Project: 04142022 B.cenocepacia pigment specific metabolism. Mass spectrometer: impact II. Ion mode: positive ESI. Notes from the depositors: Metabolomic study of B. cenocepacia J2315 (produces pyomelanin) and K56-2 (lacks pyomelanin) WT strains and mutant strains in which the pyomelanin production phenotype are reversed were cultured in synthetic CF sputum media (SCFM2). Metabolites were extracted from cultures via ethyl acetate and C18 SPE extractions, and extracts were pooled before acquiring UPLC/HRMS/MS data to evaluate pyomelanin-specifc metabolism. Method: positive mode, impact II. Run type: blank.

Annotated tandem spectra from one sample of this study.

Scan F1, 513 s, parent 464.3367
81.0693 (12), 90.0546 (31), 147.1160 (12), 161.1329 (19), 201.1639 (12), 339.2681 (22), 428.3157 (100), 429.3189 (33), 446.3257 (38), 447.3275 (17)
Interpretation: Ion C27H46NO5+, likely [M+H]+ of C27H45NO5; structure open. Class: Steroids and steroid derivatives.
Annotated peaks: m/z 81.0693 C6H9+; m/z 90.0546 C3H8NO2+; m/z 147.1160 C11H15+; m/z 161.1329 C12H17+; m/z 201.1639 C15H21+; m/z 339.2681 C24H35O+ loss of C3H11NO4; m/z 428.3157 C27H42NO3+ loss of 2 H2O; m/z 446.3257 C27H44NO4+ loss of H2O

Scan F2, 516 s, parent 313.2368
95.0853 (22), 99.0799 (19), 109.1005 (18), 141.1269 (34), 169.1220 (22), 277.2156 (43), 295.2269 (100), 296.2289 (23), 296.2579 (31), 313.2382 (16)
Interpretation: Ion formula C18H33O4+; adduct and structure open.
Annotated peaks: m/z 95.0853 C7H11+; m/z 99.0799 C6H11O+; m/z 109.1005 C8H13+; m/z 141.1269 C9H17O+ loss of C9H16O3; m/z 169.1220 C10H17O2+ loss of C8H16O2; m/z 277.2156 C18H29O2+ loss of 2 H2O; m/z 295.2269 C18H31O3+ loss of H2O; m/z 313.2382 C18H33O4+ (precursor)

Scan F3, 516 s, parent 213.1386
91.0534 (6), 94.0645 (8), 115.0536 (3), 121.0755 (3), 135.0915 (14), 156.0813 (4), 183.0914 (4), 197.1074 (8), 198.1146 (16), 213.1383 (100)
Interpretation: Ion C14H17N2+, likely [M+H]+ of C14H16N2; structure open. Class: Diazines.
Annotated peaks: m/z 91.0534 C7H7+ loss of C7H10N2; m/z 94.0645 C6H8N+ loss of C8H9N; m/z 115.0536 C9H7+ loss of C5H10N2; m/z 121.0755 C7H9N2+ loss of C7H8; m/z 135.0915 C8H11N2+ loss of C6H6; m/z 156.0813 C11H10N+ loss of C3H7N; m/z 183.0914 C12H11N2+ loss of C2H6; m/z 197.1074 C13H13N2+ loss of CH4; m/z 198.1146 C13H14N2+•; m/z 213.1383 C14H17N2+ (precursor)

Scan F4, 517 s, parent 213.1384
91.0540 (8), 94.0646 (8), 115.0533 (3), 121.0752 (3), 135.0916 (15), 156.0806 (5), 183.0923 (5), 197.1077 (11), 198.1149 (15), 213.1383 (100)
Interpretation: Ion C14H17N2+, likely [M+H]+ of C14H16N2; structure open. Class: Diazines.
Annotated peaks: m/z 91.0540 C7H7+ loss of C7H10N2; m/z 94.0646 C6H8N+ loss of C8H9N; m/z 115.0533 C9H7+ loss of C5H10N2; m/z 121.0752 C7H9N2+ loss of C7H8; m/z 135.0916 C8H11N2+ loss of C6H6; m/z 156.0806 C11H10N+ loss of C3H7N; m/z 197.1077 C13H13N2+ loss of CH4; m/z 198.1149 C13H14N2+•; m/z 213.1383 C14H17N2+ (precursor)

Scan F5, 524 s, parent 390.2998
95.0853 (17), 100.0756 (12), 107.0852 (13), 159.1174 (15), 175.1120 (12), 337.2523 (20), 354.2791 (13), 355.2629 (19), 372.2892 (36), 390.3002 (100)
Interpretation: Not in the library, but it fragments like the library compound (CC(CCC(=O)O)C1CCC2C3CC(=O)C4CC(O)CCC4(C)C3CCC12C) offset by -0.9840 = +HN -O. Likely C24H39NO3, observed as [M+H]+. The formula is firmer than the structure.
Annotated peaks: m/z 95.0853 C7H11+; m/z 100.0756 C5H10NO+; m/z 107.0852 C8H11+; m/z 175.1120 C12H15O+; m/z 337.2523 C24H33O+ loss of 2 H2O + NH3; m/z 354.2791 C24H36NO+ loss of 2 H2O; m/z 355.2629 C24H35O2+ loss of H2O + NH3; m/z 372.2892 C24H38NO2+ loss of H2O; m/z 390.3002 C24H40NO3+ (precursor)

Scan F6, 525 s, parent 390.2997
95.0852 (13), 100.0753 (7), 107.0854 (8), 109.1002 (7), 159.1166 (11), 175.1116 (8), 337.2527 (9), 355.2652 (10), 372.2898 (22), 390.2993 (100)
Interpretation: Level 3: related to the [M+H]+ ion of a known compound, CC(CCC(=O)O)C1CCC2C3CC(=O)C4CC(O)CCC4(C)C3CCC12C, with +HN -O (-0.9840 Da). That gives C24H39NO3 ([M+H]+). Reads as O replaced by NH (such as acid to amide). Treat the relationship as a lead only.
Annotated peaks: m/z 95.0852 C7H11+; m/z 100.0753 C5H10NO+; m/z 107.0854 C8H11+; m/z 109.1002 C8H13+; m/z 159.1166 C12H15+; m/z 175.1116 C12H15O+; m/z 337.2527 C24H33O+ loss of 2 H2O + NH3; m/z 372.2898 C24H38NO2+ loss of H2O; m/z 390.2993 C24H40NO3+ (precursor)

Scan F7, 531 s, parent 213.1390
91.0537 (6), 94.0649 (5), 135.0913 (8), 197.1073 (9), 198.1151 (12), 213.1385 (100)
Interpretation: Ion C14H17N2+, likely [M+H]+ of C14H16N2; structure open. Class: Diazines.
Annotated peaks: m/z 91.0537 C7H7+ loss of C7H10N2; m/z 94.0649 C6H8N+ loss of C8H9N; m/z 135.0913 C8H11N2+ loss of C6H6; m/z 197.1073 C13H13N2+ loss of CH4; m/z 198.1151 C13H14N2+•; m/z 213.1385 C14H17N2+ (precursor)

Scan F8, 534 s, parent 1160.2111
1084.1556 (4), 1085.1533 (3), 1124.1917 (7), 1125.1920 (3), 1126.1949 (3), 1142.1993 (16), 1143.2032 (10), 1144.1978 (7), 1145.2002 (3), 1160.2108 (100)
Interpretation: Not annotated.

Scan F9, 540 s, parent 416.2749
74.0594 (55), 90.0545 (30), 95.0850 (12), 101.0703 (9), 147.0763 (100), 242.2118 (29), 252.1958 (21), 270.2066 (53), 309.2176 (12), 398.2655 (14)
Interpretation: Ion C20H38N3O6+, likely [M+H]+ of C20H37N3O6; structure open. Class: Carboxylic acids and derivatives.
Annotated peaks: m/z 74.0594 C3H8NO+; m/z 90.0545 C3H8NO2+; m/z 95.0850 C7H11+; m/z 101.0703 C4H9N2O+; m/z 147.0763 C5H11N2O3+; m/z 242.2118 C14H28NO2+ loss of C6H10N2O4; m/z 252.1958 C15H26NO2+ loss of C5H12N2O4; m/z 270.2066 C15H28NO3+ loss of C5H10N2O3; m/z 309.2176 C17H29N2O3+ loss of C3H9NO3

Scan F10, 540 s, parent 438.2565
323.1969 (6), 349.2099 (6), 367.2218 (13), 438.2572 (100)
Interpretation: Ion C20H37N3NaO6+, likely [M+Na]+ of C20H37N3O6; structure open.
Annotated peaks: m/z 323.1969 C17H27N2O4+ loss of C3H10NNaO2; m/z 349.2099 C17H30N2NaO4+ loss of C3H7NO2; m/z 367.2218 C19H31N2O5+ loss of CH6NNaO; m/z 438.2572 C20H37N3NaO6+ (precursor)

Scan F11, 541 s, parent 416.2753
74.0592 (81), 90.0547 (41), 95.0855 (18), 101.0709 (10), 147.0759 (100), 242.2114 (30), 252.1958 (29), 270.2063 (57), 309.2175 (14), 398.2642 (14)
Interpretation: Ion C20H38N3O6+, likely [M+H]+ of C20H37N3O6; structure open. Class: Carboxylic acids and derivatives.
Annotated peaks: m/z 74.0592 C3H8NO+; m/z 90.0547 C3H8NO2+; m/z 95.0855 C7H11+; m/z 101.0709 C4H9N2O+; m/z 147.0759 C5H11N2O3+; m/z 242.2114 C14H28NO2+ loss of C6H10N2O4; m/z 252.1958 C15H26NO2+ loss of C5H12N2O4; m/z 270.2063 C15H28NO3+ loss of C5H10N2O3; m/z 309.2175 C17H29N2O3+ loss of C3H9NO3; m/z 398.2642 C20H36N3O5+ loss of H2O

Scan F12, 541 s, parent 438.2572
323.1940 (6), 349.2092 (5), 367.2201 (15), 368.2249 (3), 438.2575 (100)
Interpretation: Ion C20H37N3NaO6+, likely [M+Na]+ of C20H37N3O6; structure open.
Annotated peaks: m/z 323.1940 C15H28N2NaO4+ loss of C5H9NO2; m/z 349.2092 C17H30N2NaO4+ loss of C3H7NO2; m/z 367.2201 C17H32N2NaO5+ loss of C3H5NO; m/z 438.2575 C20H37N3NaO6+ (precursor)

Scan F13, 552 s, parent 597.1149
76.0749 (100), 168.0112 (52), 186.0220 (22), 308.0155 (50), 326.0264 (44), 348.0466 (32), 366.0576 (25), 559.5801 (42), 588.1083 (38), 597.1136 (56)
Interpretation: Best formula C18H19F3N8O12 as [M+H]+; not identified further.
Annotated peaks: m/z 76.0749 C3H10NO+; m/z 597.1136 C18H20F3N8O12+ (precursor)

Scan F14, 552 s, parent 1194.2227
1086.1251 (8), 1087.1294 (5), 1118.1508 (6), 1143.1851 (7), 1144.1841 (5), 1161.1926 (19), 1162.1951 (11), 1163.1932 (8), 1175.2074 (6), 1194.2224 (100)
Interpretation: No annotation.

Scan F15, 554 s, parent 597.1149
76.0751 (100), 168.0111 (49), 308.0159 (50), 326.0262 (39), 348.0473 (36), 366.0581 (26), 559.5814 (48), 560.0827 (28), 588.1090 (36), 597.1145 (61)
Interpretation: Formula only (level 4): C18H19F3N8O12, [M+H]+.
Annotated peaks: m/z 76.0751 C3H10NO+; m/z 560.0827 C18H15F3N8O10+•; m/z 597.1145 C18H20F3N8O12+ (precursor)

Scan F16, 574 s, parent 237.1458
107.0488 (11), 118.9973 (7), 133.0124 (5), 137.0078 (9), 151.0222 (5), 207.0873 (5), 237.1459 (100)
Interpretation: No confident match or formula.

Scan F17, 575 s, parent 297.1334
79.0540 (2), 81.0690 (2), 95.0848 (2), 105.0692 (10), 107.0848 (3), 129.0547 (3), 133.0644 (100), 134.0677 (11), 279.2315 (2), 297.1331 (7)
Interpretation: Ion C15H21O6+, likely [M+H]+ of C15H20O6; structure open.
Annotated peaks: m/z 105.0692 C8H9+ loss of C7H12O6; m/z 133.0644 C9H9O+ loss of C6H12O5; m/z 297.1331 C15H21O6+ (precursor)

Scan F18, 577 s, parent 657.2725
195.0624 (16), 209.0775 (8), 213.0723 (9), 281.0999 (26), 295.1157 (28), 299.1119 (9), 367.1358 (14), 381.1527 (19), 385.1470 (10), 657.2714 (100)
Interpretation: Ion C29H46NaO15+, likely [M+Na]+ of C29H46O15; structure open. Class: Carboxylic acids and derivatives.
Annotated peaks: m/z 195.0624 C8H12NaO4+; m/z 209.0775 C9H14NaO4+; m/z 213.0723 C8H14NaO5+; m/z 281.0999 C12H18NaO6+; m/z 295.1157 C15H19O6+; m/z 299.1119 C14H19O7+; m/z 367.1358 C16H24NaO8+; m/z 381.1527 C19H25O8+; m/z 657.2714 C29H46NaO15+ (precursor)
Candidates for C29H46O15 [M+Na]+, with the chance of each: COC(=O)CC(C)OC(=O)CC(C)OC(=O)CC(C)OC(=O)CC(C)OC(=O)CC(C)OC(=O)CC(C)OC(=O)CC(C)O (in silico): 18%; none of these: 82%

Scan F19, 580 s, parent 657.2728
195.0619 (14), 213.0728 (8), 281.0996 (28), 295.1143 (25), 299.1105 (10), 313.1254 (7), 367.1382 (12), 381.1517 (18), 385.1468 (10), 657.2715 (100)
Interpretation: Ion C29H46NaO15+, likely [M+Na]+ of C29H46O15; structure open. Class: Carboxylic acids and derivatives.
Annotated peaks: m/z 195.0619 C8H12NaO4+; m/z 213.0728 C8H14NaO5+; m/z 281.0996 C12H18NaO6+; m/z 295.1143 C13H20NaO6+; m/z 299.1105 C12H20NaO7+; m/z 313.1254 C13H22NaO7+; m/z 367.1382 C18H23O8+; m/z 381.1517 C17H26NaO8+; m/z 657.2715 C29H46NaO15+ (precursor)
Candidates for C29H46O15 [M+Na]+, with the chance of each: COC(=O)CC(C)OC(=O)CC(C)OC(=O)CC(C)OC(=O)CC(C)OC(=O)CC(C)OC(=O)CC(C)OC(=O)CC(C)O (in silico): 18%; none of these: 82%

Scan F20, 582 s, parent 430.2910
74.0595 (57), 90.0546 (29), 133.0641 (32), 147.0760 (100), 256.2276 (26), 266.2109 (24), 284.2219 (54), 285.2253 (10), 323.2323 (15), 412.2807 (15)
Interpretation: Ion C21H40N3O6+, likely [M+H]+ of C21H39N3O6; structure open. Class: Carboxylic acids and derivatives.
Annotated peaks: m/z 74.0595 C3H8NO+; m/z 90.0546 C3H8NO2+; m/z 133.0641 C9H9O+; m/z 147.0760 C5H11N2O3+; m/z 266.2109 C16H28NO2+ loss of C5H12N2O4; m/z 284.2219 C16H30NO3+ loss of C5H10N2O3; m/z 323.2323 C18H31N2O3+ loss of C3H9NO3; m/z 412.2807 C21H38N3O5+ loss of H2O
Candidates for C21H39N3O6 [M+H]+, with the chance of each: CCCCCCCCCCCC(=O)NC(C(=O)NCC(=O)NC(C)C(=O)O)C(C)O (in silico): 16%; none of these: 84%

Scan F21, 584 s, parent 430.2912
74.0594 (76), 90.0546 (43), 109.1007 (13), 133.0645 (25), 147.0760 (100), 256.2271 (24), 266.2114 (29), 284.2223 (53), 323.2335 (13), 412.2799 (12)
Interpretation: Ion C21H40N3O6+, likely [M+H]+ of C21H39N3O6; structure open. Class: Carboxylic acids and derivatives.
Annotated peaks: m/z 74.0594 C3H8NO+; m/z 90.0546 C3H8NO2+; m/z 109.1007 C8H13+; m/z 133.0645 C9H9O+; m/z 147.0760 C5H11N2O3+; m/z 256.2271 C15H30NO2+ loss of C6H10N2O4; m/z 266.2114 C16H28NO2+ loss of C5H12N2O4; m/z 284.2223 C16H30NO3+ loss of C5H10N2O3; m/z 412.2799 C21H38N3O5+ loss of H2O
Candidates for C21H39N3O6 [M+H]+, with the chance of each: CCCCCCCCCCCC(=O)NC(C(=O)NCC(=O)NC(C)C(=O)O)C(C)O (in silico): 16%; none of these: 84%

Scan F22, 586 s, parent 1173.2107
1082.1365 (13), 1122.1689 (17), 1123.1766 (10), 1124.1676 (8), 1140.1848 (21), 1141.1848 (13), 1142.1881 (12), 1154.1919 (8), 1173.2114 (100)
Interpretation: Unknown.

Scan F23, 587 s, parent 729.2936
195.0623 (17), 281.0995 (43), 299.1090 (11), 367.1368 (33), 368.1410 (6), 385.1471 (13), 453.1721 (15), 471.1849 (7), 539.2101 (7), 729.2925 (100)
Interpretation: Ion C32H50NaO17+, likely [M+Na]+ of C32H50O17; structure open. Class: Carboxylic acids and derivatives.
Annotated peaks: m/z 195.0623 C8H12NaO4+; m/z 281.0995 C12H18NaO6+; m/z 299.1090 C12H20NaO7+; m/z 453.1721 C20H30NaO10+; m/z 471.1849 C22H31O11+; m/z 729.2925 C32H50NaO17+ (precursor)
Candidates for C32H50O17 [M+Na]+, with the chance of each: CC(O)CC(=O)OC(C)CC(=O)OC(C)CC(=O)OC(C)CC(=O)OC(C)CC(=O)OC(C)CC(=O)OC(C)CC(=O)OC(C)CC(=O)O (in silico): 23%; none of these: 77%

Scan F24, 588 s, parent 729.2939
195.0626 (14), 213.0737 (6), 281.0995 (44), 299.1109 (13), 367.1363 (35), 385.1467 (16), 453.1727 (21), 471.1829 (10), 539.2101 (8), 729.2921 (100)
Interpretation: Ion C32H50NaO17+, likely [M+Na]+ of C32H50O17; structure open. Class: Carboxylic acids and derivatives.
Annotated peaks: m/z 195.0626 C8H12NaO4+; m/z 213.0737 C8H14NaO5+; m/z 281.0995 C12H18NaO6+; m/z 299.1109 C14H19O7+; m/z 367.1363 C16H24NaO8+; m/z 385.1467 C16H26NaO9+; m/z 471.1829 C20H32NaO11+; m/z 729.2921 C32H50NaO17+ (precursor)
Candidates for C32H50O17 [M+Na]+, with the chance of each: CC(O)CC(=O)OC(C)CC(=O)OC(C)CC(=O)OC(C)CC(=O)OC(C)CC(=O)OC(C)CC(=O)OC(C)CC(=O)OC(C)CC(=O)O (in silico): 23%; none of these: 77%

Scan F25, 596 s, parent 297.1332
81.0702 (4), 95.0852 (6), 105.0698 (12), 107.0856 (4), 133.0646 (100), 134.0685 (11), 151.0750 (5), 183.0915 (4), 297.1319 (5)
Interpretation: Ion C15H21O6+, likely [M+H]+ of C15H20O6; structure open.
Annotated peaks: m/z 95.0852 C7H11+; m/z 105.0698 C8H9+ loss of C7H12O6; m/z 133.0646 C9H9O+ loss of C6H12O5; m/z 151.0750 C9H11O2+ loss of C6H10O4; m/z 297.1319 C15H21O6+ (precursor)

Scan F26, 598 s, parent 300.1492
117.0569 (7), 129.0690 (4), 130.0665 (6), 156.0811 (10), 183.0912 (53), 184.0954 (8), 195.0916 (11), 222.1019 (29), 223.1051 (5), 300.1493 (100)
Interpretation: Ion C20H18N3+, likely [M+H]+ of C20H17N3; structure open. Class: Indoles and derivatives.
Annotated peaks: m/z 117.0569 C8H7N+•; m/z 129.0690 C10H9+ loss of C10H9N3; m/z 156.0811 C11H10N+ loss of C9H8N2; m/z 183.0912 C12H11N2+ loss of C8H7N; m/z 195.0916 C13H11N2+ loss of C7H7N; m/z 222.1019 C14H12N3+ loss of C6H6; m/z 300.1493 C20H18N3+ (precursor)
Candidates for C20H17N3 [M+H]+, with the chance of each: c1ccc(Cc2cnc(Cc3c[nH]c4ccccc34)cn2)cc1 (in silico): 22%; none of these: 78%

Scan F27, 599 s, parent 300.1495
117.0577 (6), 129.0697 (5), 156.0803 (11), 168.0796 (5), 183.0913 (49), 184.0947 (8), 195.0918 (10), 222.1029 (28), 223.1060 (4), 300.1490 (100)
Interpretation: Ion C20H18N3+, likely [M+H]+ of C20H17N3; structure open. Class: Indoles and derivatives.
Annotated peaks: m/z 117.0577 C8H7N+•; m/z 129.0697 C10H9+ loss of C10H9N3; m/z 156.0803 C11H10N+ loss of C9H8N2; m/z 168.0796 C12H10N+ loss of C8H8N2; m/z 183.0913 C12H11N2+ loss of C8H7N; m/z 195.0918 C13H11N2+ loss of C7H7N; m/z 222.1029 C14H12N3+ loss of C6H6; m/z 300.1490 C20H18N3+ (precursor)
Candidates for C20H17N3 [M+H]+, with the chance of each: c1ccc(Cc2cnc(Cc3c[nH]c4ccccc34)cn2)cc1 (in silico): 22%; none of these: 78%

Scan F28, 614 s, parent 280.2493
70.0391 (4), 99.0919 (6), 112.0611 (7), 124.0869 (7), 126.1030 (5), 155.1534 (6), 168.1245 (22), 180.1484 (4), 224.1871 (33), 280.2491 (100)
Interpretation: Ion C15H30N5+, likely [M+H]+ of C15H29N5; structure open. Class: Organonitrogen compounds.
Annotated peaks: m/z 99.0919 C5H11N2+ loss of C10H19N3; m/z 124.0869 C6H10N3+ loss of C9H20N2; m/z 126.1030 C6H12N3+ loss of C9H18N2; m/z 155.1534 C9H19N2+ loss of C6H11N3; m/z 168.1245 C7H14N5+ loss of C8H16; m/z 180.1484 C10H18N3+ loss of C5H12N2; m/z 224.1871 C11H22N5+ loss of C4H8; m/z 280.2491 C15H30N5+ (precursor)

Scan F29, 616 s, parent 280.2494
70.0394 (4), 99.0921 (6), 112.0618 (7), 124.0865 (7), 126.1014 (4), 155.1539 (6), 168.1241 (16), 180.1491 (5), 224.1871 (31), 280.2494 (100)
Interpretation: Ion C15H30N5+, likely [M+H]+ of C15H29N5; structure open. Class: Organonitrogen compounds.
Annotated peaks: m/z 99.0921 C5H11N2+ loss of C10H19N3; m/z 124.0865 C6H10N3+ loss of C9H20N2; m/z 126.1014 C6H12N3+ loss of C9H18N2; m/z 155.1539 C9H19N2+ loss of C6H11N3; m/z 168.1241 C7H14N5+ loss of C8H16; m/z 180.1491 C10H18N3+ loss of C5H12N2; m/z 224.1871 C11H22N5+ loss of C4H8; m/z 280.2494 C15H30N5+ (precursor)

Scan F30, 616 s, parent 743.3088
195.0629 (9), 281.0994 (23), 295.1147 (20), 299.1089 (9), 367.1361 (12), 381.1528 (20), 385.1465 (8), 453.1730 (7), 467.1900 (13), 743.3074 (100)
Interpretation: Ion C33H52NaO17+, likely [M+Na]+ of C33H52O17; structure open. Class: Carboxylic acids and derivatives.
Annotated peaks: m/z 195.0629 C8H12NaO4+; m/z 281.0994 C12H18NaO6+; m/z 295.1147 C13H20NaO6+; m/z 299.1089 C12H20NaO7+; m/z 367.1361 C16H24NaO8+; m/z 381.1528 C19H25O8+; m/z 385.1465 C16H26NaO9+; m/z 467.1900 C23H31O10+; m/z 743.3074 C33H52NaO17+ (precursor)
Candidates for C33H52O17 [M+Na]+, with the chance of each: COC(=O)CC(C)OC(=O)CC(C)OC(=O)CC(C)OC(=O)CC(C)OC(=O)CC(C)OC(=O)CC(C)OC(=O)CC(C)OC(=O)CC(C)O (in silico): 16%; none of these: 84%

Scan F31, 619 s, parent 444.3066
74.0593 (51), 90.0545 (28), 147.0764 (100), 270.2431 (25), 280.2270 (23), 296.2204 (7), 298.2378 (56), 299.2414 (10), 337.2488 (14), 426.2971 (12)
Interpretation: Ion C22H42N3O6+, likely [M+H]+ of C22H41N3O6; structure open. Class: Carboxylic acids and derivatives.
Annotated peaks: m/z 74.0593 C3H8NO+; m/z 90.0545 C3H8NO2+; m/z 147.0764 C5H11N2O3+; m/z 270.2431 C16H32NO2+ loss of C6H10N2O4; m/z 280.2270 C17H30NO2+ loss of C5H12N2O4; m/z 296.2204 C17H30NO3+ loss of C5H12N2O3; m/z 298.2378 C17H32NO3+ loss of C5H10N2O3; m/z 337.2488 C19H33N2O3+ loss of C3H9NO3

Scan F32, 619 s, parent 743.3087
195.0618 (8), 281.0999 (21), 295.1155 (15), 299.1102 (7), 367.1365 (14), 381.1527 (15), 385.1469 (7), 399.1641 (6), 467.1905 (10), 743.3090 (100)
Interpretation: Ion C33H52NaO17+, likely [M+Na]+ of C33H52O17; structure open. Class: Carboxylic acids and derivatives.
Annotated peaks: m/z 195.0618 C8H12NaO4+; m/z 281.0999 C12H18NaO6+; m/z 295.1155 C13H20NaO6+; m/z 299.1102 C12H20NaO7+; m/z 381.1527 C19H25O8+; m/z 399.1641 C19H27O9+; m/z 467.1905 C23H31O10+; m/z 743.3090 C33H52NaO17+ (precursor)
Candidates for C33H52O17 [M+Na]+, with the chance of each: COC(=O)CC(C)OC(=O)CC(C)OC(=O)CC(C)OC(=O)CC(C)OC(=O)CC(C)OC(=O)CC(C)OC(=O)CC(C)OC(=O)CC(C)O (in silico): 16%; none of these: 84%

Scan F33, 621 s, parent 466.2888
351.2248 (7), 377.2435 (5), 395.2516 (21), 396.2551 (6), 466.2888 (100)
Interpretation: Ion C22H41N3NaO6+, likely [M+Na]+ of C22H41N3O6; structure open.
Annotated peaks: m/z 351.2248 C17H32N2NaO4+ loss of C5H9NO2; m/z 377.2435 C21H33N2O4+ loss of CH8NNaO2; m/z 466.2888 C22H41N3NaO6+ (precursor)

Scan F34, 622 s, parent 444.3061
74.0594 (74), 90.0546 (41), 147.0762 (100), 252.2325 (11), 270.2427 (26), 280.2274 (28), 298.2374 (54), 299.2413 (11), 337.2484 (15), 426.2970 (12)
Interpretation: Ion C22H42N3O6+, likely [M+H]+ of C22H41N3O6; structure open. Class: Carboxylic acids and derivatives.
Annotated peaks: m/z 74.0594 C3H8NO+; m/z 90.0546 C3H8NO2+; m/z 147.0762 C5H11N2O3+; m/z 270.2427 C16H32NO2+ loss of C6H10N2O4; m/z 280.2274 C17H30NO2+ loss of C5H12N2O4; m/z 298.2374 C17H32NO3+ loss of C5H10N2O3; m/z 337.2484 C19H33N2O3+ loss of C3H9NO3

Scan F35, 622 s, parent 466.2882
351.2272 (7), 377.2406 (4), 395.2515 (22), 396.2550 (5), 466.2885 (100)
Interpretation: Ion C22H41N3NaO6+, likely [M+Na]+ of C22H41N3O6; structure open.
Annotated peaks: m/z 351.2272 C19H31N2O4+ loss of C3H10NNaO2; m/z 377.2406 C19H34N2NaO4+ loss of C3H7NO2; m/z 466.2885 C22H41N3NaO6+ (precursor)

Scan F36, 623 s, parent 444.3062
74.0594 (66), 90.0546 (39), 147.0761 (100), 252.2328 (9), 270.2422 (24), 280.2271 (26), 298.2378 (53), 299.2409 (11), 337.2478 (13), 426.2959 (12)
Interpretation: Ion C22H42N3O6+, likely [M+H]+ of C22H41N3O6; structure open. Class: Carboxylic acids and derivatives.
Annotated peaks: m/z 74.0594 C3H8NO+; m/z 90.0546 C3H8NO2+; m/z 147.0761 C5H11N2O3+; m/z 270.2422 C16H32NO2+ loss of C6H10N2O4; m/z 280.2271 C17H30NO2+ loss of C5H12N2O4; m/z 298.2378 C17H32NO3+ loss of C5H10N2O3; m/z 337.2478 C19H33N2O3+ loss of C3H9NO3; m/z 426.2959 C22H40N3O5+ loss of H2O

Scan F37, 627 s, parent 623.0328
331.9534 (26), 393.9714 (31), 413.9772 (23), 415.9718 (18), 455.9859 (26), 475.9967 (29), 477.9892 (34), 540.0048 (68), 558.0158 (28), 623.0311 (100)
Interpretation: Not annotated.

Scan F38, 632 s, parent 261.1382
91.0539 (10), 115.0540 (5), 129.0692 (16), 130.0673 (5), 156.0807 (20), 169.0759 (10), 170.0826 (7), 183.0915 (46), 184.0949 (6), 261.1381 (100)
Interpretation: Ion C18H17N2+, likely [M+H]+ of C18H16N2; structure open.
Annotated peaks: m/z 91.0539 C7H7+ loss of C11H10N2; m/z 115.0540 C9H7+ loss of C9H10N2; m/z 129.0692 C10H9+ loss of C8H8N2; m/z 156.0807 C11H10N+ loss of C7H7N; m/z 169.0759 C11H9N2+ loss of C7H8; m/z 170.0826 C11H10N2+•; m/z 183.0915 C12H11N2+ loss of C6H6; m/z 261.1381 C18H17N2+ (precursor)
